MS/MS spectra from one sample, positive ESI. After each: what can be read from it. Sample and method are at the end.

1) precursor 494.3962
86.0967 <17> "C5H12N+" / 104.1068 <88> "C5H14NO+" / 124.9992 <29> "C2H6O4P+" / 166.0619 <5> "C5H13NO3P+" / 184.0729 <62> / 185.0764 <5> / 355.3217 <11> "C25H41N+•" / 494.3968 <100> "C26H57NO5P+ (precursor)"
Result: Ion C26H57NO5P+, likely [M+H]+ of C26H56NO5P; structure open. Estimated probability 0.96. Elutes at 770 s.
Possible structures (probability): CCCCCCCCCCCCCCCCCCC(CO)COP(=O)(O)OCC[N+](C)(C)C as [M+H]+ 0.09 | CCCCCCCCCCCCCCCCCCCC(O)COP(=O)(O)OCC[N+](C)(C)C as [M+H]+ 0.05 | CCCCCCCCCCCCCCCCOCC(CCP(=O)([O-])OCC[N+](C)(C)C)OC as [M+H]+ 0.05 | CCCCCCCCCCCCCCCCCCC(COP(=O)([O-])OCC[N+](C)(C)C)OC as [M+H]+ 0.04 | none of these 0.77

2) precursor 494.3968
86.0962 <18> "C5H12N+" / 98.9835 <3> / 104.1068 <100> "C5H14NO+" / 105.1102 <5> / 124.9996 <31> "C2H6O4P+" / 166.0630 <4> / 184.0728 <68> / 185.0780 <3> / 355.3197 <3> / 494.3969 <92> "C26H57NO5P+ (precursor)"
Result: The ion is C26H57NO5P+. Estimated probability 0.98. Elutes at 772 s.

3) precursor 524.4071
86.0962 <15> "C5H12N+" / 104.1069 <88> "C5H14NO+" / 124.9995 <19> "C2H6O4P+" / 166.0621 <5> "C5H13NO3P+" / 168.0781 <6> "C5H15NO3P+" / 184.0730 <48> / 522.3907 <7> / 524.4075 <100> "C27H59NO6P+ (precursor)"
Result: Ion C27H59NO6P+, likely [M+H]+ of C27H58NO6P; structure open. Estimated probability 0.92. Elutes at 767 s.

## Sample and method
Species: Dictyonella (sponge)
Method: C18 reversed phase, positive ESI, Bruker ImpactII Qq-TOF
Material: frozen sponge tissue
Extract: dichloromethane-methanol (1:1)
Setting: Solomon Islands
Dataset: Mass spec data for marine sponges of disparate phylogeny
